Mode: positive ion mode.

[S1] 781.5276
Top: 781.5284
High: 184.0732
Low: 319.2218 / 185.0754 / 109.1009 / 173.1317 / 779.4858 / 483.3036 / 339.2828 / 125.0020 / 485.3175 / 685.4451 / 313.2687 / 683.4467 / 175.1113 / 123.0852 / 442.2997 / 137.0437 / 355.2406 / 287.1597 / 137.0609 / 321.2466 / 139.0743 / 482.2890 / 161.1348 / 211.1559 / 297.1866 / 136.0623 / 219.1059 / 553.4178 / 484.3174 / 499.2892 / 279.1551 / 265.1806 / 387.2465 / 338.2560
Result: Unassigned. Elutes at 384 s.

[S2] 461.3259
Top: 165.0903 [C10H13O2+]
High: 147.1169 [C11H15+] / 107.0846 [C8H11+] / 191.1768 / 205.1213 [C13H17O2+] / 135.1178 / 149.1343 / 191.1056 [C12H15O2+] / 145.1020 / 109.1020 [C8H13+] / 177.0910 [C11H13O2+] / 121.1007 [C9H13+] / 149.0978 / 189.0919 / 161.1302 / 95.0860 [C7H11+] / 105.0701 [C8H9+] / 461.3224 [C28H45O5+ precursor]
Mid: 175.1450 / 163.1486 [C12H19+] / 203.1775 / 166.0885 / 203.1057 [C13H15O2+] / 163.1121 [C11H15O+] / 201.1632 [C15H21+] / 199.1504 / 190.1645 / 179.0717 / 239.1782 [C18H23+] / 177.1630 [C13H21+] / 231.1391 / 443.3516 / 123.1154 / 215.1077 / 133.1038 / 217.1211 [C14H17O2+]
Result: Ion formula C28H45O5+; adduct and structure open. Elutes at 460 s.

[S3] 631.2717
Top: 249.1622 / 571.2498 [C29H40NaO10+] / 631.2710 [C31H44NaO12+ precursor] / 511.2289 [C27H36NaO8+]
High: 250.1646 / 451.2068 [C25H32NaO6+] / 572.2501 / 629.3976 / 391.1897 [C23H28NaO4+] / 309.1835 / 185.1295 / 207.1193 / 145.1011 / 157.0979 / 159.1185 / 143.0866 / 121.1016 [C9H13+] / 146.1036
Mid: 303.1945 [C19H27O3+] / 251.1254 [C12H20NaO4+] / 175.1115 [C12H15O+] / 117.0700 [C9H9+] / 163.1094 [C9H16NaO+] / 125.0622 / 131.0848 [C10H11+] / 120.0849 / 147.1161 [C11H15+] / 129.0670 / 351.2506 [C19H36NaO4+] / 190.0485 / 147.0833 / 315.1916 [C18H28NaO3+] / 149.0980 / 141.0713 / 183.1149 / 163.1465
Result: Ion formula C31H44NaO12+; adduct and structure open. Elutes at 360 s.

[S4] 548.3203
Top: 548.3190 [C28H47NNaO8+ precursor] / 234.1488 [C14H20NO2+]
High: 207.1383 [C13H19O2+] / 488.2964 [C26H43NNaO6+] / 235.1537 / 252.1602 [C14H22NO3+] / 189.1280 [C13H17O+]
Mid: 376.1683 / 428.2748 / 489.3017 / 147.1181 / 312.1809 [C16H26NO5+] / 188.1487 / 546.4166 / 316.1501 [C16H23NNaO4+] / 216.1380 [C14H18NO+] / 436.1858 / 131.0861 [C10H11+] / 175.1444 / 161.1324 [C12H17+] / 545.3766 / 121.0992 / 159.1152 / 295.1648 / 303.1666 / 185.1298 / 189.1631 [C14H21+] / 546.2904 / 377.1762 / 149.1310 / 253.1650 / 151.1125 [C10H15O+] / 107.0834 / 176.1429 [C12H18N+] / 214.1633 / 191.1705
Result: C28H47NNaO8+; most likely C28H47NO8 as [M+Na]+. No structure assigned. Class: Carboxylic acids and derivatives. Elutes at 415 s.

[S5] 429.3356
Top: 191.1071 [C12H15O2+] / 173.0957 [C12H13O+]
High: 241.1960 [C18H25+] / 365.2850 [C26H37O+] / 147.1174 [C11H15+] / 393.3139 [C28H41O+] / 251.1780 / 175.1097 / 145.1010 / 269.1912 [C19H25O+] / 411.3249 [C28H43O2+] / 149.1328 [C11H17+] / 185.1317 [C14H17+] / 157.1005 [C12H13+] / 187.1469
Mid: 109.1020 [C8H13+] / 199.1484 [C15H19+] / 133.1010 / 287.1998 [C19H27O2+] / 171.1165 [C13H15+] / 159.1169 [C12H15+] / 192.1097 / 213.1637 [C16H21+] / 107.0857 [C8H11+] / 227.1452 / 131.0849 [C10H11+] / 215.1438 [C15H19O+] / 121.1014 [C9H13+] / 285.1831 / 239.1781 [C18H23+] / 201.1628 [C15H21+] / 173.1326 [C13H17+] / 135.1179 / 366.2875 / 225.1644 [C17H21+] / 161.1334
Result: Ion formula C28H45O3+; adduct and structure open. Elutes at 446 s.

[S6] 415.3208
Top: 135.1165 [C10H15+] / 177.1276 [C12H17O+] / 201.1636 [C15H21+] / 195.1357
High: 203.1781 / 187.1483 [C14H19+] / 397.3082 [C27H41O2+] / 159.1160 [C12H15+] / 147.1151 / 189.1628 [C14H21+] / 145.1011 / 161.1304 / 133.1008 / 149.1319 [C11H17+] / 119.0851 [C9H11+] / 196.1389 / 173.1329 [C13H17+] / 175.1456 / 107.0862 [C8H11+] / 109.0999
Mid: 95.0847 [C7H11+] / 181.1230 [C11H17O2+] / 171.1246 / 105.0705 [C8H9+] / 207.1356 / 215.1791 [C16H23+] / 175.1112 [C12H15O+] / 202.1644 / 163.1126 [C11H15O+] / 121.1044 / 117.0722 / 143.0852 / 187.1164 / 221.1569 / 219.1747 [C15H23O+] / 199.1508
Result: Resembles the [M+H-2H2O]+ spectrum of a known compound (CC(CCC(=O)O)C1CCC2C3CCC4CC(O)CC(O)C4(C)C3CCC12C, m/z 357.2788); the precursor differs by +C3H6O. Ion formula C27H43O3+. Treat the relationship as a lead only. Elutes at 426 s.

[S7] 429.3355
Top: 175.1118 [C12H15O+] / 191.1075 [C12H15O2+] / 135.1173 [C10H15+] / 181.0111 / 393.3163 [C28H41O+] / 173.0942 / 411.3273 [C28H43O2+] / 149.1324 [C11H17+] / 109.1022 / 107.0871 / 121.1016 [C9H13+] / 147.1185 / 145.1010 / 159.1171 [C12H15+] / 95.0855 [C7H11+] / 161.1338
High: 427.3545 / 189.1638 [C14H21+] / 173.1331 [C13H17+] / 177.1275 [C12H17O+] / 201.1592 / 187.1467 / 133.0980 / 161.0957 [C11H13O+] / 119.0853 [C9H11+] / 365.2873 / 163.1482 [C12H19+] / 213.1262 [C15H17O+] / 175.1455 / 187.1111 [C13H15O+] / 211.1486 [C16H19+] / 189.1278 [C13H17O+] / 163.1139 / 121.0661 / 227.1794 [C17H23+] / 199.1490
Result: Ion formula C28H45O3+; adduct and structure open. Elutes at 488 s.

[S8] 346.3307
Top: 310.3111 [C20H40NO+]
High: 328.3211 [C20H42NO2+] / 292.3011 [C20H38N+] / 298.3108 [C19H40NO+] / 280.3012 / 311.3112 / 282.3144 [C19H40N+] / 346.3315 [C20H44NO3+ precursor]
Mid: 109.1004 [C8H13+] / 293.2895 / 329.3275 / 106.0384 / 299.3132 / 95.0855 [C7H11+] / 121.1009 [C9H13+] / 107.0878 / 284.2948 [C18H38NO+] / 281.3055 / 282.2804 [C18H36NO+] / 164.0773
Low: 268.2967 / 96.0832 / 285.2981 / 149.1340 / 97.1035 / 145.0987 / 105.0329 / 184.0724 / 135.1161 / 266.2810 / 274.0888 / 163.0762 / 312.3260 / 111.1048 / 183.1188 / 157.1012
Result: C20H44NO3+; most likely C20H43NO3 as [M+H]+. No structure assigned. Elutes at 366 s.

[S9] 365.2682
Top: 365.2677 [C22H37O4+ precursor]
High: 347.2567 [C22H35O3+]
Mid: 348.2616 / 319.2603 / 135.1160 [C10H15+] / 320.2571 / 165.0910 [C10H13O2+]
Low: 133.1022 / 194.1322 / 109.0642 [C7H9O+] / 125.0594 [C7H9O2+] / 179.1414 / 329.2485 [C22H33O2+] / 165.1242 / 221.1299 / 147.1141 / 152.0866 / 189.1604 / 135.0881 / 151.0737 / 157.1006 [C12H13+] / 176.1471 / 129.0710 / 97.0671 / 363.2497 / 163.0749 [C10H11O2+] / 238.1221 / 98.0670 / 213.1298 / 263.8705 / 161.0894 / 169.1011 [C13H13+] / 208.1532 / 236.1297 / 236.1542 / 339.1913
Result: Ion formula C22H37O4+; adduct and structure open. Elutes at 372 s.

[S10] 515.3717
Top: 453.3370 [C30H45O3+] / 161.1327 [C12H17+] / 159.1165 [C12H15+]
High: 147.1163 [C11H15+] / 121.1027 / 454.3452 [C30H46O3+•] / 145.1016 / 189.1651 / 211.1512 / 187.1478 [C14H19+] / 185.1336 / 199.1474 [C15H19+] / 437.3378 / 123.1164 [C9H15+] / 157.1028 / 215.1804 / 201.1613 / 127.1106 [C8H15O+] / 175.1473 [C13H19+] / 109.1013 [C8H13+] / 143.0864 [C11H11+] / 197.1310 / 231.1744 [C16H23O+] / 173.1328 [C13H17+] / 149.1354 / 183.1164 [C14H15+] / 219.1754 / 513.3182 / 419.3316 [C30H43O+] / 293.2265 [C22H29+] / 135.1164 [C10H15+] / 119.0848 [C9H11+] / 105.0679 / 379.3025 / 163.1161 / 163.1518
Result: Ion formula C32H51O5+; adduct and structure open. Elutes at 407 s.
Chance of each structure for C32H50O5 [M+H]+: Alisol B 23-acetate, CC(=O)OC(CC(C)C1=C2CC(O)C3C4(C)CCC(=O)C(C)(C)C4CCC3(C)C2(C)CC1)C1OC1(C)C, p=0.10; 3-O-Acetyl-16alpha-hydroxytrametenolic acid, CC(=O)OC1CCC2(C)C3=C(CCC2C1(C)C)C1(C)CC(O)C(C(CCC=C(C)C)C(=O)O)C1(C)CC3, p=0.08; other, p=0.82

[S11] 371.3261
Top: 268.2992 [C18H38N+]
High: 292.2974 / 310.3106 [C20H40NO+] / 371.3213 / 311.3090 / 269.3023
Mid: 145.0990 / 111.1176 [C8H15+] / 151.1469 / 293.2840 [C20H37O+] / 312.3086 / 95.0887 / 97.1027 / 97.0716 / 107.0873 / 184.0724 / 109.1006 [C8H13+] / 161.1302 / 149.1274 [C6H17N2O2+] / 161.0936 / 251.1816 / 96.0809 [C6H10N+] / 123.1154 / 282.3140 [C19H40N+] / 369.1971 / 213.1617 / 287.0299 / 197.1325 [C15H17+] / 353.3171 [C21H41N2O2+] / 207.1134 / 369.4330 / 182.0434 / 122.1041 / 233.1350 / 167.1780 / 336.2929
Result: Ion formula C21H43N2O3+; adduct and structure open. Elutes at 375 s.

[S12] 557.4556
Top: 279.2302 [C18H31O2+] / 109.1011 [C8H13+] / 95.0861 [C7H11+]
High: 123.1175 [C9H15+] / 555.3676 / 137.1313 / 135.1169 [C10H15+] / 133.1019 / 261.2208 [C18H29O+] / 161.1323 [C12H17+] / 173.1319 [C13H17+] / 121.1022 / 223.1684 [C14H23O2+] / 149.1318 [C11H17+] / 187.1471 [C14H19+] / 495.3445 / 557.4519 [C36H61O4+ precursor] / 151.1483 [C11H19+] / 163.1499 / 119.0861 [C9H11+] / 147.1161 [C11H15+]
Mid: 107.0844 / 177.1273 [C12H17O+] / 195.1380 [C12H19O2+] / 159.1165 [C12H15+] / 280.2345 / 145.1019 / 110.1042 / 131.0865 / 209.1532 [C13H21O2+] / 243.2079 / 201.1641 [C15H21+] / 277.2181 / 179.1438 [C12H19O+] / 291.2266 / 105.0701 [C8H9+]
Result: Ion formula C36H61O4+; adduct and structure open. Class: Fatty Acyls. Elutes at 423 s.

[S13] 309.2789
Top: 109.1012 [C8H13+] / 123.1163 [C9H15+]
High: 95.0851 [C7H11+] / 137.1335 / 147.1144 / 121.1023 / 263.2742 [C19H35+] / 149.1306 / 124.1194 / 119.0867 / 179.1384
Mid: 141.0910 [C8H13O2+] / 151.1462 / 133.0998 / 207.2137 / 161.1330 [C12H17+] / 109.0649 [C7H9O+] / 175.1475 / 111.1154 / 165.1264 [C11H17O+] / 105.0691 [C8H9+] / 137.0587 / 291.2757 / 292.2691 / 138.1345 / 163.1466 / 97.1030 / 273.2578 [C20H33+] / 189.1595 / 268.2982 / 110.1057 / 193.1940 [C14H25+] / 221.1948 / 107.0792 / 137.0958 [C9H13O+] / 124.0794
Result: Ion formula C20H37O2+; adduct and structure open. Elutes at 396 s.

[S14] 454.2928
Top: 313.2739 [C19H37O3+]
High: 314.2784 / 121.1020 [C9H13+] / 133.1006
Mid: 145.1036 / 282.2787 [C18H36NO+] / 173.1316 [C13H17+] / 187.1495 / 143.0841 / 135.1182 / 161.1301 / 123.1139 / 253.1544 / 227.1436 [C16H19O+] / 119.0882 / 237.1632 [C18H21+] / 157.1032 / 199.1514 / 149.1287 / 175.1475 [C13H19+] / 131.0883 / 147.1125 / 109.1000 / 95.0834 / 215.1814 / 315.1571 [C12H28O7P+] / 189.1270 [C13H17O+] / 179.0751 / 203.1440 / 169.1024 / 187.1091 / 221.1148 / 435.3287 / 181.1312 / 159.0806 [C11H11O+] / 200.1557
Result: Ion formula C21H45NO7P+; adduct and structure open. Class: Glycerophospholipids. Elutes at 358 s.

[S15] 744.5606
Top: 292.2636 [C19H34NO+]
High: 280.2623 [C18H34NO+] / 310.2725 [C19H36NO2+] / 272.2581 [C16H34NO2+] / 546.4863 [C35H64NO3+] / 564.4959 [C35H66NO4+] / 293.2633 / 264.2674 [C18H34N+] / 573.4852 / 275.2374 [C19H31O+]
Mid: 364.3195 [C23H42NO2+] / 382.3301 [C23H44NO3+] / 336.2863 / 263.2359 [C18H31O+] / 281.2667 / 348.2893 [C22H38NO2+] / 571.4702 / 565.4974 / 574.4901 / 155.1807 / 254.2475 [C16H32NO+] / 311.2770 / 547.4944 [C32H67O6+] / 245.2262 [C18H29+] / 314.2713 / 548.5004 [C35H66NO3+] / 274.2521 [C19H32N+] / 257.2243 / 290.2454 / 135.1172 [C10H15+] / 534.4909 / 265.2727 / 528.4792
Low: 313.2754 / 365.3213 / 276.2446
Result: Lipid HexCer 35:2;O4 (C41H77NO10, [M+H]+); chains and positions are not fixed. Elutes at 489 s.

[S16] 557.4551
Top: 557.4547 [C36H61O4+ precursor]
High: 521.4330 [C36H57O2+]
Mid: 539.4482 [C36H59O3+] / 161.1317 [C12H17+] / 119.0857 [C9H11+] / 175.1481 [C13H19+] / 231.2099 [C17H27+] / 317.2465 [C21H33O2+] / 187.1485 [C14H19+] / 147.1173 [C11H15+] / 303.2296 / 145.0991 / 201.1640 [C15H21+] / 189.1657 / 199.1476 [C15H19+] / 173.1307 / 279.2324 [C18H31O2+] / 105.0691 [C8H9+] / 265.2153 [C17H29O2+] / 245.2240 / 522.4404 [C36H58O2+•] / 131.0852 [C10H11+] / 197.1303 / 121.1009 [C9H13+] / 277.2139 / 415.3582 [C28H47O2+] / 171.1174 [C13H15+] / 401.3396 [C27H45O2+] / 259.2426 [C19H31+] / 107.0860 [C8H11+] / 183.1149 / 109.1017 [C8H13+] / 291.2332 / 247.1699 [C16H23O2+] / 387.3253 [C26H43O2+] / 213.1627 [C16H21+]
Result: Ion formula probably C36H61O4+. Elutes at 364 s.

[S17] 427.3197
Top: 255.1755 [C18H23O+] / 159.1169 [C12H15+] / 147.1170 [C11H15+] / 285.1837 [C19H25O2+] / 173.0950 [C12H13O+] / 157.1001 [C12H13+] / 187.1111 [C13H15O+] / 161.0970 / 185.1321 [C14H17+] / 145.1012 / 409.3080 [C28H41O2+] / 133.1031
High: 191.1066 [C12H15O2+] / 197.1323 [C15H17+] / 131.0860 [C10H11+] / 171.1155 / 267.1758 / 107.0845 [C8H11+] / 237.1626 [C18H21+] / 284.1730 / 283.1689 [C19H23O2+] / 201.1275 [C14H17O+] / 121.1006 [C9H13+] / 143.0866 / 161.1299 / 175.1483 [C13H19+] / 256.1788 / 227.1398 / 177.0914 [C11H13O2+] / 105.0688 [C8H9+] / 175.1099 / 199.1114 [C14H15O+] / 227.1804 [C17H23+] / 213.1627 [C16H21+] / 209.1314 [C16H17+] / 189.0901 [C12H13O2+]
Result: The ion is best explained as C28H43O3+. Elutes at 442 s.

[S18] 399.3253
Top: 135.1165 [C10H15+] / 147.1170 [C11H15+] / 121.1017 [C9H13+] / 133.1012 / 177.1276 [C12H17O+] / 149.1331 [C11H17+] / 107.0860 [C8H11+]
High: 203.1796 [C15H23+] / 109.1014 [C8H13+] / 95.0859 [C7H11+] / 195.1382 [C12H19O2+] / 161.1326 [C12H17+] / 399.3258 [C27H43O2+ precursor] / 189.1645 [C14H21+] / 119.0855 [C9H11+] / 105.0709 / 207.1350 / 175.1478 [C13H19+] / 163.1476 [C12H19+] / 123.1178 / 189.1292 / 159.1171 [C12H15+] / 191.1803 / 163.1122 [C11H15O+] / 145.0996 / 217.1921 / 181.1235
Mid: 177.1615 / 135.0801 [C9H11O+] / 201.1637 [C15H21+] / 120.0892 / 173.1309 / 193.1191 / 148.1190 / 191.1455 / 203.1418
Result: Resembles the [M+H-2H2O]+ spectrum of Obeticholic acid (CCC1C(O)C2C3CCC(C(C)CCC(=O)O)C3(C)CCC2C2(C)CCC(O)CC12, m/z 385.3101); the precursor differs by +CH2. That gives C27H43O2+. Likely change: one more CH2 (methylated form or homolog). Treat the relationship as a lead only. Elutes at 466 s.

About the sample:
Species: Atta texana
MS platform: maXis
This injection: setting: fungus garden layer A; extract: dichloromethane-methanol (2:1); method: C18 reversed phase LC, maXis Q-TOF, ESI positive; material: fungus garden
Study: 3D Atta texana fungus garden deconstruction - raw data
